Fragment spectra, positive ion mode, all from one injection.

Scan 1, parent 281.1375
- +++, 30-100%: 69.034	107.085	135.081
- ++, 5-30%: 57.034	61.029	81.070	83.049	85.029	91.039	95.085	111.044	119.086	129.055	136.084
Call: Ion formula C15H21O5+; adduct and structure open. It comes off at 295 s.
Ranked candidates for C15H22O6 [M+H-H2O]+: Cc1ccc(C2OC(CO)C(O)C(C(O)CO)O2)cc1C (0.27); Cc1ccc(C2OCC(O)C(C(O)C(O)CO)O2)cc1C (0.09); Cc1ccc(C2OCC(O)C(C(O)C(O)CO)O2)c(C)c1 (0.07); not listed (0.57)
Peak assignments: 57.034 C3H5O+; 61.029 C2H5O2+; 69.034 C4H5O+; 81.070 C6H9+; 83.049 C5H7O+; 85.029 C4H5O2+; 91.039 C3H7O3+; 95.085 C7H11+; 107.085 C8H11+; 111.044 C6H7O2+; 119.086 C9H11+; 129.055 C6H9O3+; 135.081 C9H11O+

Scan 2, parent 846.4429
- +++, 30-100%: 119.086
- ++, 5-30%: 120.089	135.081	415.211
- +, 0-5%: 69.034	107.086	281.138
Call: Unknown. It comes off at 294 s.

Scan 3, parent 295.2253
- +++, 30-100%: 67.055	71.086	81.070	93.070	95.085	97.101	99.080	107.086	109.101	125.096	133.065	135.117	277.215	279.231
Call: Ion formula C18H31O3+; adduct and structure open. It comes off at 295 s.
Peak assignments: 67.055 C5H7+; 71.086 C5H11+; 81.070 C6H9+; 93.070 C7H9+; 95.085 C7H11+; 97.101 C7H13+; 99.080 C6H11O+; 107.086 C8H11+; 109.101 C8H13+; 125.096 C8H13O+; 133.065 C9H9O+; 135.117 C10H15+; 277.215 C18H29O2+ loss of H2O

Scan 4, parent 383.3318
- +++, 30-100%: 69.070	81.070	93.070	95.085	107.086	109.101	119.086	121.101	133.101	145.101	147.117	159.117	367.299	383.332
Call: Ion formula C27H43O+; adduct and structure open. It comes off at 293 s.
Peak assignments: 69.070 C5H9+; 81.070 C6H9+; 93.070 C7H9+; 95.085 C7H11+; 107.086 C8H11+; 109.101 C8H13+; 119.086 C9H11+; 121.101 C9H13+; 133.101 C10H13+; 145.101 C11H13+; 147.117 C11H15+; 159.117 C12H15+; 367.299 C26H39O+ loss of CH4; 383.332 C27H43O+ (precursor)

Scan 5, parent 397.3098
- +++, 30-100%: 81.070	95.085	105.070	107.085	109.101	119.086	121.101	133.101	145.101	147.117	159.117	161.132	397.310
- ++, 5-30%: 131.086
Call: Ion formula C27H41O2+; adduct and structure open. It comes off at 295 s.
Peak assignments: 81.070 C6H9+; 95.085 C7H11+; 105.070 C8H9+; 107.085 C8H11+; 109.101 C8H13+; 119.086 C9H11+; 121.101 C9H13+; 131.086 C10H11+; 133.101 C10H13+; 145.101 C11H13+; 147.117 C11H15+; 159.117 C12H15+; 161.132 C12H17+; 397.310 C27H41O2+ (precursor)

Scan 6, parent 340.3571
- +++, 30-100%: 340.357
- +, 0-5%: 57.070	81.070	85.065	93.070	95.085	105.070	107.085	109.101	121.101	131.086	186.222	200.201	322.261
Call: Ion formula C22H46NO+; adduct and structure open. It comes off at 297 s.
Ranked candidates for C22H46NO [M]+: CCCCCCCCCC[N+](C)(C)CCCCCCCCC(C)=O (in silico) (0.12); not listed (0.88)
Peak assignments: 57.070 C4H9+; 81.070 C6H9+; 85.065 C5H9O+; 93.070 C7H9+; 95.085 C7H11+; 107.085 C8H11+; 109.101 C8H13+; 121.101 C9H13+; 186.222 C12H28N+; 200.201 C12H26NO+; 340.357 C22H46NO+ (precursor)

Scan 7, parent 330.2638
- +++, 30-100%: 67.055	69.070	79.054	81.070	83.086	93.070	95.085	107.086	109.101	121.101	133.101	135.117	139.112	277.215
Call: Ion formula C18H36NO4+; adduct and structure open. It comes off at 296 s.
Peak assignments: 67.055 C5H7+; 69.070 C5H9+; 79.054 C6H7+; 81.070 C6H9+; 83.086 C6H11+; 93.070 C7H9+; 95.085 C7H11+; 107.086 C8H11+; 109.101 C8H13+; 121.101 C9H13+; 133.101 C10H13+; 135.117 C10H15+; 139.112 C9H15O+; 277.215 C18H29O2+ loss of 2 H2O + NH3

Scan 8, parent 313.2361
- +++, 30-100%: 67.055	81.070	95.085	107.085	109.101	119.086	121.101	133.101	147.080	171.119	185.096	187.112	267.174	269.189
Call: Ion formula C18H33O4+; adduct and structure open. It comes off at 292 s.
Peak assignments: 67.055 C5H7+; 81.070 C6H9+; 95.085 C7H11+; 107.085 C8H11+; 109.101 C8H13+; 119.086 C9H11+; 121.101 C9H13+; 133.101 C10H13+; 147.080 C10H11O+

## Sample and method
Source: Mus musculus
MS platform: Q-Exactive
Preparation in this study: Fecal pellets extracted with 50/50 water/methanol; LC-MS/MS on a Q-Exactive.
Cage: 5
Latitude and longitude as deposited: 32.84 N, 117.26 W
Setting: In chamber
Extract: 50/50 water/methanol
Dose: 6 weeks
Time: collection 5
Genotype: LDLR knockout
Material: feces
Treatment: intermittent hypoxia (IHH)
Medium: high-fat diet
Study: Mouse Fecal Metabolites
